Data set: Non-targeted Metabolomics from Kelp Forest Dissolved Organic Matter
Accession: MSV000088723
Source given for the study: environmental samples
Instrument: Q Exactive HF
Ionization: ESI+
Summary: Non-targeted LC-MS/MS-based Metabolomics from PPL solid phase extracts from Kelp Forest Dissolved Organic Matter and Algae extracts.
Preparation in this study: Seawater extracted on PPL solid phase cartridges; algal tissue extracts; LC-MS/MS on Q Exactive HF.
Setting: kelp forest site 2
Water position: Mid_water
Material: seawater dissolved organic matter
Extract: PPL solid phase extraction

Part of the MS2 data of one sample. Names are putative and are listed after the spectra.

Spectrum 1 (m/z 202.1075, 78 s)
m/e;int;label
57.0343;0.075;C3H5O+
60.0451;0.093;C2H6NO+
75.0447;0.932;C3H7O2+
83.0497;0.109;C5H7O+
84.0449;1.000;C4H6NO+
85.0290;0.183;C4H5O2+
86.0607;0.101;C4H8NO+
97.0653;0.142;C6H9O+
98.0606;0.135;C5H8NO+
99.0445;0.299;C5H7O2+
100.0766;0.074;C5H10NO+
110.0604;0.103;C6H8NO+ (C3H8O3 lost)
111.0080;0.131;C5H3O3+ (C4H13NO lost)
111.0443;0.116;C6H7O2+ (C3H9NO2 lost)
124.0760;0.087;C7H10NO+ (C2H6O3 lost)
125.0603;0.127;C7H9O2+ (C2H7NO2 lost)
126.0554;0.170;C6H8NO2+ (C3H8O2 lost)
128.0708;0.102;C6H10NO2+ (C3H6O2 lost)
142.0866;0.164;C7H12NO2+ (C2H4O2 lost)
143.0340;0.105;C6H7O4+ (C3H9N lost)
184.0971;0.083;C9H14NO3+ (H2O lost)
202.1070;0.286;C9H16NO4+ (precursor)
Spectrum 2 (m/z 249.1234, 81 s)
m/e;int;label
107.0858;0.014;C8H11+
131.0852;0.016;C10H11+
133.0639;0.014;
147.0800;0.017;C10H11O+
157.1017;0.017;C12H13+ (CH4N2O3 lost)
161.0957;0.022;C11H13O+ (C2H4N2O2 lost)
163.0873;0.015;C9H11N2O+ (C4H6O2 lost)
164.0944;0.013;
175.0750;0.020;C11H11O2+ (C2H6N2O lost)
175.1122;0.015;C12H15O+ (CH2N2O2 lost)
189.1035;0.018;C11H13N2O+ (C2H4O2 lost)
189.1279;0.013;
203.0853;0.015;
203.1185;0.035;C12H15N2O+ (CH2O2 lost)
204.1013;0.016;
205.1334;0.027;C12H17N2O+ (CO2 lost)
219.8345;0.022;
221.0903;0.016;
231.0766;0.021;
231.1126;0.177;C13H15N2O2+ (H2O lost)
231.1486;0.038;
249.1235;1.000;C13H17N2O3+ (precursor)
Spectrum 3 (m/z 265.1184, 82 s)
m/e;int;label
91.0545;0.030;C7H7+
105.0705;0.029;C8H9+
133.1011;0.027;C10H13+
145.0656;0.033;C10H9O+
159.0804;0.027;C11H11O+
163.0751;0.029;C10H11O2+
173.0594;0.033;C11H9O2+ (C2H8N2O2 lost)
173.1082;0.039;C11H13N2+ (C2H4O4 lost)
174.1147;0.058;C11H14N2+•
175.1237;0.035;C11H15N2+ (C2H2O4 lost)
177.0547;0.028;C10H9O3+ (C3H8N2O lost)
191.1190;0.124;C11H15N2O+ (C2H2O3 lost)
201.1019;0.068;C12H13N2O+ (CH2O2 + H2O lost)
203.1187;0.045;C12H15N2O+ (CH2O3 lost)
219.1134;0.189;C12H15N2O2+ (CH2O2 lost)
221.1290;0.079;C12H17N2O2+ (CO2 lost)
229.0973;0.122;C13H13N2O2+ (2 H2O lost)
233.1287;0.026;
237.1236;0.055;C12H17N2O3+ (CO lost)
247.1078;0.370;C13H15N2O3+ (H2O lost)
247.1437;0.143;
265.1189;1.000;C13H17N2O4+ (precursor)
Spectrum 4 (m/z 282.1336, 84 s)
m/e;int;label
74.0241;0.174;C2H4NO2+
74.0970;0.347;C4H12N+
80.0500;0.086;C5H6N+
82.0652;0.066;C5H8N+
93.0703;0.062;C7H9+
132.0805;0.057;C9H10N+
149.0959;0.109;C10H13O+
151.0756;0.110;C9H11O2+
178.0856;0.168;
194.1176;0.128;C11H16NO2+ (C3H4O3 lost)
208.1333;0.117;C12H18NO2+ (C2H2O3 lost)
221.7706;0.124;
222.1117;0.062;
222.1494;0.112;
224.0918;0.183;C11H14NO4+ (C3H6O lost)
236.0917;0.113;C12H14NO4+ (C2H6O lost)
236.1280;0.313;C13H18NO3+ (CH2O2 lost)
236.1643;0.070;
240.1242;0.056;C12H18NO4+ (C2H2O lost)
264.0872;0.084;
264.1229;0.141;C14H18NO4+ (H2O lost)
282.1346;1.000;C14H20NO5+ (precursor)
Spectrum 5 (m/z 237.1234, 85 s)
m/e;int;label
93.0703;0.043;C7H9+
107.0862;0.037;C8H11+
138.0552;0.069;C7H8NO2+ (C5H9NO lost)
140.0706;0.042;C7H10NO2+ (C5H7NO lost)
149.0599;0.045;C9H9O2+ (C3H8N2O lost)
149.0965;0.048;C10H13O+ (C2H4N2O2 lost)
163.0387;0.054;C9H7O3+ (C3H10N2 lost)
163.0750;0.046;C10H11O2+ (C2H6N2O lost)
177.0895;0.050;
183.9114;0.064;
191.0331;0.038;
191.0687;0.049;
191.1192;0.077;C11H15N2O+ (CH2O2 lost)
192.1019;0.043;C11H14NO2+ (CH3NO lost)
201.1022;0.055;C12H13N2O+ (2 H2O lost)
201.9226;0.050;
205.0981;0.043;C11H13N2O2+ (CH4O lost)
213.9233;0.113;
219.0765;0.113;
219.1139;0.299;C12H15N2O2+ (H2O lost)
219.1500;0.054;
237.1240;1.000;C12H17N2O3+ (precursor)
Spectrum 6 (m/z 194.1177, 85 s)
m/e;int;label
58.0658;0.052;C3H8N+
91.0545;0.060;C7H7+
95.0858;0.021;C7H11+ (C4H5NO2 lost)
120.0809;0.036;C8H10N+ (C3H6O2 lost)
121.0643;0.020;C8H9O+ (C3H7NO lost)
122.0600;0.020;C7H8NO+ (C4H8O lost)
124.0764;0.021;C7H10NO+ (C4H6O lost)
134.0957;0.031;
135.0441;0.275;C8H7O2+ (C3H9N lost)
138.0546;0.021;C7H8NO2+ (C4H8 lost)
141.9704;0.040;
148.0761;0.051;C9H10NO+ (C2H6O lost)
148.1123;0.073;C10H14N+ (CH2O2 lost)
149.0597;0.039;C9H9O2+ (C2H7N lost)
152.0577;0.043;
152.0707;0.034;C8H10NO2+ (C3H6 lost)
162.0907;0.028;
166.0863;0.074;C9H12NO2+ (C2H4 lost)
170.9735;0.044;
176.0709;0.062;
176.1069;0.213;C11H14NO+ (H2O lost)
194.1178;1.000;C11H16NO2+ (precursor)
Spectrum 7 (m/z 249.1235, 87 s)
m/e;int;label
74.0969;0.044;C4H12N+
119.0859;0.024;C9H11+
131.0855;0.030;C10H11+
138.0909;0.023;C8H12NO+
147.0805;0.028;C10H11O+
161.0958;0.027;C11H13O+ (C2H4N2O2 lost)
175.0744;0.031;
175.1118;0.020;C12H15O+ (CH2N2O2 lost)
189.1039;0.025;
189.1273;0.019;
203.1192;0.151;C12H15N2O+ (CH2O2 lost)
204.1019;0.023;C12H14NO2+ (CH3NO lost)
205.0994;0.027;
205.1336;0.053;C12H17N2O+ (CO2 lost)
217.0982;0.027;C12H13N2O2+ (CH4O lost)
218.0534;0.061;
221.1291;0.022;C12H17N2O2+ (CO lost)
231.0756;0.058;
231.1130;0.457;C13H15N2O2+ (H2O lost)
231.1497;0.150;
232.0978;0.023;C13H14NO3+ (NH3 lost)
249.1233;1.000;C13H17N2O3+ (precursor)
Spectrum 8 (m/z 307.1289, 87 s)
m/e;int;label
74.0972;0.115;C4H12N+
84.0814;0.162;C5H10N+
105.0704;0.040;C8H9+
121.0652;0.044;C8H9O+
124.0762;0.053;C7H10NO+
173.0966;0.038;C12H13O+
190.0864;0.038;C11H12NO2+
215.0708;0.053;C13H11O3+ (C2H8N2O2 lost)
215.1399;0.087;
227.1191;0.038;C14H15N2O+ (CH4O4 lost)
243.1710;0.048;
245.1297;0.077;C14H17N2O2+ (CH2O3 lost)
247.1083;0.057;C13H15N2O3+ (C2H4O2 lost)
261.0843;0.063;
261.1231;0.093;
262.1082;0.040;C14H16NO4+ (CH3NO lost)
271.1046;0.039;
289.0383;0.056;
289.0803;0.067;
289.1182;0.223;C15H17N2O4+ (H2O lost)
289.1525;0.049;
307.1299;1.000;C15H19N2O5+ (precursor)
Spectrum 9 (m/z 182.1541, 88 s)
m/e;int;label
67.0550;0.177;C5H7+
80.9456;0.040;
81.0704;0.535;C6H9+
91.0547;0.102;C7H7+ (C4H13NO lost)
93.0702;0.091;C7H9+ (C4H11NO lost)
107.0857;0.057;C8H11+ (C3H9NO lost)
109.1010;0.041;C8H13+ (C3H7NO lost)
116.9664;0.200;
122.0601;0.043;
123.1170;0.428;C9H15+ (C2H5NO lost)
133.1012;0.273;C10H13+ (CH7NO lost)
136.0755;0.106;
139.9823;0.238;
140.0704;0.075;
151.1116;0.161;C10H15O+ (CH5N lost)
154.0868;0.049;
156.9982;0.051;
164.0698;0.038;
164.1062;0.046;
164.1266;0.051;
176.9818;0.034;
182.1539;1.000;C11H20NO+ (precursor)
Spectrum 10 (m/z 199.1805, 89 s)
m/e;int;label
55.0548;0.050;C4H7+
69.0703;0.030;
72.0449;0.065;C3H6NO+
74.0970;1.000;C4H12N+
83.0859;0.067;C6H11+
84.0812;0.044;C5H10N+
93.0704;0.047;C7H9+
95.0494;0.028;
97.0651;0.027;
100.0762;0.328;C5H10NO+ (C6H13N lost)
107.0490;0.028;
107.0861;0.036;
109.0652;0.027;
111.0440;0.039;
112.0761;0.028;
125.0598;0.038;
135.0801;0.037;
139.0386;0.039;
143.0859;0.028;
153.0548;0.052;
171.0806;0.039;
199.1823;0.265;C11H23N2O+ (precursor)
Spectrum 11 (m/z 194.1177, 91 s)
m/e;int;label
58.0659;0.079;C3H8N+
84.0815;0.035;C5H10N+
91.0548;0.092;C7H7+
120.0437;0.023;
120.0809;0.039;C8H10N+ (C3H6O2 lost)
123.0808;0.028;C8H11O+ (C3H5NO lost)
134.0967;0.047;C9H12N+ (C2H4O2 lost)
135.0442;0.270;C8H7O2+ (C3H9N lost)
141.9706;0.024;
148.0763;0.073;C9H10NO+ (C2H6O lost)
148.1120;0.116;C10H14N+ (CH2O2 lost)
152.0709;0.036;C8H10NO2+ (C3H6 lost)
152.1061;0.029;
162.0908;0.119;
166.0860;0.242;C9H12NO2+ (C2H4 lost)
170.9752;0.030;
176.0340;0.043;
176.0711;0.082;
176.1068;0.208;C11H14NO+ (H2O lost)
194.1184;1.000;C11H16NO2+ (precursor)
Spectrum 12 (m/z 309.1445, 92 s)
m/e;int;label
69.0343;0.050;C4H5O+
129.0704;0.043;C10H9+
143.0856;0.048;C11H11+
147.0803;0.052;C10H11O+
147.0919;0.075;C9H11N2+
148.0762;0.049;C9H10NO+
159.0810;0.043;C11H11O+
161.0601;0.048;C10H9O2+
175.0753;0.052;C11H11O2+
176.1077;0.049;C11H14NO+
221.1890;0.058;
245.1285;0.049;C14H17N2O2+ (CH2O2 + H2O lost)
246.0776;0.045;C13H12NO4+ (C2H9NO lost)
247.1076;0.056;C13H15N2O3+ (C2H6O2 lost)
263.1016;0.060;
263.1402;0.072;C14H19N2O3+ (CH2O2 lost)
273.0866;0.081;
273.1247;0.106;C15H17N2O3+ (2 H2O lost)
291.0966;0.216;
291.1349;0.379;C15H19N2O4+ (H2O lost)
292.1200;0.043;
309.1453;1.000;C15H21N2O5+ (precursor)
Spectrum 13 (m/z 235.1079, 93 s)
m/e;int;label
105.0702;0.066;C8H9+
119.0860;0.063;C9H11+
127.0326;0.086;
133.0650;0.064;C9H9O+
147.0807;0.084;C10H11O+ (C2H4N2O2 lost)
161.0598;0.095;C10H9O2+ (C2H6N2O lost)
161.0961;0.064;C11H13O+ (CH2N2O2 lost)
175.0734;0.067;
175.0881;0.092;C10H11N2O+ (C2H4O2 lost)
176.1074;0.048;C11H14NO+ (CHNO2 lost)
179.1069;0.098;C11H15O2+ (CN2O lost)
188.0585;0.050;
189.0531;0.066;
189.1030;0.131;C11H13N2O+ (CH2O2 lost)
190.0855;0.056;
191.1188;0.067;C11H15N2O+ (CO2 lost)
203.0813;0.128;C11H11N2O2+ (CH4O lost)
217.0614;0.064;
217.0976;0.991;C12H13N2O2+ (H2O lost)
217.1346;0.109;
218.0481;0.161;
235.1083;1.000;C12H15N2O3+ (precursor)
Spectrum 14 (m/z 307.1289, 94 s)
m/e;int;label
74.0970;0.056;C4H12N+
84.0814;0.071;C5H10N+
88.0764;0.056;C4H10NO+
124.0762;0.045;C7H10NO+
131.0856;0.049;C10H11+
164.0708;0.042;C9H10NO2+
215.1395;0.051;
219.1144;0.047;C12H15N2O2+ (C3H4O3 lost)
243.1113;0.055;C11H17NO5+•
245.1279;0.136;
247.1082;0.055;C13H15N2O3+ (C2H4O2 lost)
261.0862;0.052;
261.1223;0.097;
263.1383;0.072;
271.1053;0.044;
275.1058;0.044;
279.1368;0.048;
289.0825;0.069;
289.1186;0.344;C15H17N2O4+ (H2O lost)
289.1543;0.062;
290.1025;0.057;C15H16NO5+ (NH3 lost)
307.1294;1.000;C15H19N2O5+ (precursor)
Spectrum 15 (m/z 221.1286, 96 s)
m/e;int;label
73.0475;0.080;
91.0585;0.094;
93.0704;0.034;C7H9+
105.0702;0.039;C8H9+
119.0859;0.053;C9H11+
133.0653;0.033;C9H9O+ (C3H8N2O lost)
137.0591;0.032;
146.0839;0.077;C9H10N2+•
147.0439;0.038;C9H7O2+ (C3H10N2 lost)
147.0805;0.060;C10H11O+ (C2H6N2O lost)
160.0998;0.036;
161.0598;0.043;C10H9O2+ (C2H8N2 lost)
161.0962;0.050;C11H13O+ (CH4N2O lost)
165.0545;0.055;
175.0750;0.041;C11H11O2+ (CH6N2 lost)
175.1239;0.234;C11H15N2+ (CH2O2 lost)
176.0705;0.031;C10H10NO2+ (C2H7N lost)
177.1033;0.032;C10H13N2O+ (C2H4O lost)
179.1070;0.067;C11H15O2+ (CH2N2 lost)
203.0832;0.033;
203.1184;0.590;C12H15N2O+ (H2O lost)
221.1292;1.000;C12H17N2O2+ (precursor)
Spectrum 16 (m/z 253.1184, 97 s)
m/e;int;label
95.0495;0.130;C6H7O+
107.0857;0.127;C8H11+
109.0650;0.120;C7H9O+
124.0755;0.087;C7H10NO+
133.0648;0.132;C9H9O+
137.0591;0.091;C8H9O2+
147.0800;0.103;C10H11O+
161.0587;0.107;
161.0962;0.097;C11H13O+ (CH4N2O3 lost)
163.0755;0.107;C10H11O2+ (C2H6N2O2 lost)
165.0539;0.116;
166.0858;0.102;C9H12NO2+ (C3H5NO2 lost)
189.0179;0.132;
207.0277;0.088;
207.1139;0.144;C11H15N2O2+ (CH2O2 lost)
208.0957;0.131;
221.0927;0.111;C11H13N2O3+ (CH4O lost)
225.1241;0.099;C11H17N2O3+ (CO lost)
235.0732;0.126;
235.1081;0.473;C12H15N2O3+ (H2O lost)
235.1440;0.168;
253.1191;1.000;C12H17N2O4+ (precursor)
Spectrum 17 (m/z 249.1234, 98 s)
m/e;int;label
105.0704;0.019;C8H9+
131.0856;0.013;
133.1011;0.012;
147.0809;0.016;C10H11O+
161.0593;0.013;
161.0804;0.015;
161.0958;0.022;C11H13O+ (C2H4N2O2 lost)
164.0943;0.013;
175.0380;0.013;
175.0741;0.017;
188.0941;0.023;
189.1030;0.023;C11H13N2O+ (C2H4O2 lost)
203.0841;0.014;
203.1195;0.070;
205.1340;0.022;C12H17N2O+ (CO2 lost)
216.0896;0.022;
217.0972;0.015;C12H13N2O2+ (CH4O lost)
221.1276;0.013;
221.1482;0.016;
231.0849;0.016;
231.1129;0.359;C13H15N2O2+ (H2O lost)
249.1234;1.000;C13H17N2O3+ (precursor)
Spectrum 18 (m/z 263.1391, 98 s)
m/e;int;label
81.0336;0.020;C5H5O+
117.0704;0.022;C9H9+
119.0857;0.021;C9H11+
136.0763;0.021;C8H10NO+
143.0850;0.026;C11H11+
145.0650;0.021;C10H9O+
147.0805;0.023;C10H11O+
161.0961;0.023;C11H13O+
175.0390;0.020;C10H7O3+ (C4H12N2 lost)
175.0741;0.026;
189.0885;0.023;
189.1055;0.021;
201.1030;0.022;C12H13N2O+ (C2H6O2 lost)
203.1174;0.043;
217.1337;0.037;C13H17N2O+ (CH2O2 lost)
218.0429;0.032;
231.1130;0.121;C13H15N2O2+ (CH4O lost)
235.1068;0.018;
245.0543;0.019;
245.0920;0.101;
245.1282;0.191;C14H17N2O2+ (H2O lost)
263.1394;1.000;C14H19N2O3+ (precursor)
Spectrum 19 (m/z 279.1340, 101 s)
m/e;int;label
105.0705;0.035;C8H9+
122.0713;0.041;
131.0857;0.029;C10H11+
145.0638;0.027;
145.1018;0.036;C11H13+
147.0805;0.039;C10H11O+
159.0806;0.050;C11H11O+
162.0914;0.029;C10H12NO+
163.0873;0.118;C9H11N2O+
165.1130;0.040;
217.0963;0.041;
217.1334;0.048;C13H17N2O+ (CH2O3 lost)
219.1139;0.032;C12H15N2O2+ (C2H4O2 lost)
219.7734;0.048;
233.1298;0.083;C13H17N2O2+ (CH2O2 lost)
235.1448;0.036;C13H19N2O2+ (CO2 lost)
243.1132;0.042;C14H15N2O2+ (2 H2O lost)
247.1062;0.078;
261.0865;0.054;
261.1233;0.323;C14H17N2O3+ (H2O lost)
261.1575;0.033;
279.1359;1.000;C14H19N2O4+ (precursor)
Spectrum 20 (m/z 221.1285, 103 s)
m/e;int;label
57.0705;0.029;C4H9+
73.0474;0.084;
91.0585;0.080;
105.0700;0.046;C8H9+
119.0856;0.055;C9H11+
133.0648;0.041;C9H9O+ (C3H8N2O lost)
133.1012;0.031;C10H13+ (C2H4N2O2 lost)
137.0598;0.025;C8H9O2+ (C4H8N2 lost)
147.0800;0.055;C10H11O+ (C2H6N2O lost)
161.0600;0.040;C10H9O2+ (C2H8N2 lost)
161.0960;0.070;C11H13O+ (CH4N2O lost)
165.0541;0.062;
175.0730;0.061;
175.1106;0.026;
175.1248;0.026;
176.0700;0.028;
179.1064;0.047;C11H15O2+ (CH2N2 lost)
189.1029;0.026;C11H13N2O+ (CH4O lost)
193.1348;0.073;C11H17N2O+ (CO lost)
203.0834;0.027;
203.1187;0.254;C12H15N2O+ (H2O lost)
221.1288;1.000;C12H17N2O2+ (precursor)
Spectrum 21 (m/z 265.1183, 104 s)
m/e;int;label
105.0704;0.052;C8H9+
119.0857;0.052;C9H11+
120.0809;0.091;C8H10N+
135.0804;0.048;C9H11O+
145.0651;0.048;C10H9O+
149.0600;0.067;C9H9O2+
159.0805;0.050;C11H11O+
176.1071;0.049;C11H14NO+ (C2H3NO3 lost)
177.0912;0.046;C11H13O2+ (C2H4N2O2 lost)
203.1188;0.063;C12H15N2O+ (CH2O3 lost)
205.0981;0.070;C11H13N2O2+ (C2H4O2 lost)
219.0647;0.049;
219.1130;0.077;C12H15N2O2+ (CH2O2 lost)
220.0967;0.076;C12H14NO3+ (CH3NO lost)
221.1287;0.077;C12H17N2O2+ (CO2 lost)
229.1320;0.051;
233.0924;0.060;C12H13N2O3+ (CH4O lost)
233.1281;0.057;
247.1078;0.254;C13H15N2O3+ (H2O lost)
247.1439;0.235;
248.0922;0.067;C13H14NO4+ (NH3 lost)
265.1188;1.000;C13H17N2O4+ (precursor)
Spectrum 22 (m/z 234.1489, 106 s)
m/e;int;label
58.0657;0.041;C3H8N+
60.0815;0.083;C3H10N+
73.0292;0.017;C3H5O2+
83.0496;0.018;C5H7O+
87.0442;0.046;C4H7O2+
110.0602;0.023;C6H8NO+
128.0710;0.018;C6H10NO2+
129.0702;0.103;C10H9+
133.0644;0.029;C9H9O+
146.0601;0.022;C9H8NO+ (C5H12O lost)
150.0773;0.060;
152.0711;0.016;C8H10NO2+ (C6H10 lost)
157.0648;0.022;C11H9O+ (C3H11NO lost)
160.1131;0.016;C11H14N+ (C3H6O2 lost)
174.0571;0.026;
174.0909;0.015;C11H12NO+ (C3H8O lost)
174.1279;0.024;C12H16N+ (C2H4O2 lost)
188.1080;0.016;C12H14NO+ (C2H6O lost)
216.0668;0.016;
216.1023;0.020;
216.1389;0.027;C14H18NO+ (H2O lost)
234.1490;1.000;C14H20NO2+ (precursor)
Spectrum 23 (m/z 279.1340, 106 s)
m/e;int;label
105.0700;0.029;C8H9+
124.0759;0.036;C7H10NO+
145.1011;0.033;C11H13+
159.0816;0.040;C11H11O+
161.0596;0.027;C10H9O2+
162.0914;0.027;C10H12NO+
187.0749;0.033;
203.1182;0.029;C12H15N2O+ (C2H4O3 lost)
216.1012;0.028;
217.0970;0.061;C12H13N2O2+ (C2H6O2 lost)
217.1339;0.048;C13H17N2O+ (CH2O3 lost)
219.1124;0.036;
229.0978;0.117;C13H13N2O2+ (CH6O2 lost)
233.0907;0.041;
233.1301;0.064;C13H17N2O2+ (CH2O2 lost)
235.1444;0.036;C13H19N2O2+ (CO2 lost)
243.1120;0.028;
247.1084;0.074;C13H15N2O3+ (CH4O lost)
261.0861;0.045;
261.1233;0.352;C14H17N2O3+ (H2O lost)
262.1063;0.030;
279.1347;1.000;C14H19N2O4+ (precursor)
Spectrum 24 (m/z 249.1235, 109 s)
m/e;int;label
147.0805;0.012;
161.0961;0.012;
175.0755;0.013;
188.0939;0.054;
203.0707;0.014;
203.1185;0.096;C12H15N2O+ (CH2O2 lost)
216.0894;0.108;C12H12N2O2+•
219.2462;0.014;
231.0711;0.012;
231.1128;1.000;C13H15N2O2+ (H2O lost)
249.1236;0.313;C13H17N2O3+ (precursor)
Spectrum 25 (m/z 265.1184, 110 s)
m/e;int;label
72.0813;0.092;C4H10N+
109.0649;0.044;C7H9O+
120.0810;0.134;C8H10N+
131.0853;0.054;C10H11+
145.0648;0.049;C10H9O+
145.1013;0.046;C11H13+
147.0804;0.049;C10H11O+
159.0806;0.072;C11H11O+
163.0747;0.049;
176.1070;0.049;C11H14NO+ (C2H3NO3 lost)
177.0904;0.050;
203.1192;0.109;C12H15N2O+ (CH2O3 lost)
219.1166;0.096;
219.1488;0.064;
220.0962;0.046;
221.1283;0.089;C12H17N2O2+ (CO2 lost)
229.0975;0.507;C13H13N2O2+ (2 H2O lost)
233.0920;0.046;C12H13N2O3+ (CH4O lost)
233.1282;0.081;
247.1077;0.673;C13H15N2O3+ (H2O lost)
247.1437;0.385;
265.1185;1.000;C13H17N2O4+ (precursor)

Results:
1 (202.1075): Composition C9H16NO4+; not identified further.
2 (249.1234): Composition C13H17N2O3+; not identified further.
3 (265.1184): Composition C13H17N2O4+; not identified further.
4 (282.1336): C14H20NO5+; most likely C14H19NO5 as [M+H]+. No structure assigned. Likely class: Carboxylic acids and derivatives.
Chance of each structure for C14H19NO5 [M+H]+: 0.12 CC(=O)CC(C)NC(Cc1ccc(O)c(O)c1)C(=O)O; 0.88 something else
5 (237.1234): Composition C12H17N2O3+; not identified further.
6 (194.1177): Composition C11H16NO2+; not identified further.
7 (249.1235): Composition C13H17N2O3+; not identified further.
8 (307.1289): Composition C15H19N2O5+; not identified further.
9 (182.1541): Composition C11H20NO+; not identified further.
10 (199.1805): C11H23N2O+; most likely C11H22N2O as [M+H]+. No structure assigned. Likely class: Organic carbonic acids and derivatives.
Chance of each structure for C11H22N2O [M+H]+: 0.20 3-cyclohexyl-1,1-diethylurea, CCN(CC)C(=O)NC1CCCCC1; 0.80 something else
11 (194.1177): Composition C11H16NO2+; not identified further.
12 (309.1445): Composition C15H21N2O5+; not identified further.
Chance of each structure for C15H20N2O5 [M+H]+: 0.05 CC1(O)CC2OC(=O)C3(CCN=N3)C2CC2(C)OC(=O)CC12 (in silico); 0.03 CC1CC2OC(=O)C3(CCN=N3)C2C(O)C2(C)OC(=O)CC12 (in silico); 0.03 CC1CC2OC(=O)C3(CCN=N3)C2CC2(C)OC(=O)CC12O (in silico); 0.89 something else
13 (235.1079): Composition C12H15N2O3+; not identified further.
14 (307.1289): Composition C15H19N2O5+; not identified further.
15 (221.1286): Composition C12H17N2O2+; not identified further.
16 (253.1184): Composition C12H17N2O4+; not identified further.
17 (249.1234): Composition C13H17N2O3+; not identified further.
18 (263.1391): Composition C14H19N2O3+; not identified further.
19 (279.1340): Composition C14H19N2O4+; not identified further.
20 (221.1285): Composition C12H17N2O2+; not identified further.
21 (265.1183): Composition C13H17N2O4+; not identified further.
22 (234.1489): Composition C14H20NO2+; not identified further.
23 (279.1340): Composition C14H19N2O4+; not identified further.
24 (249.1235): Composition C13H17N2O3+; not identified further.
25 (265.1184): Composition C13H17N2O4+; not identified further.
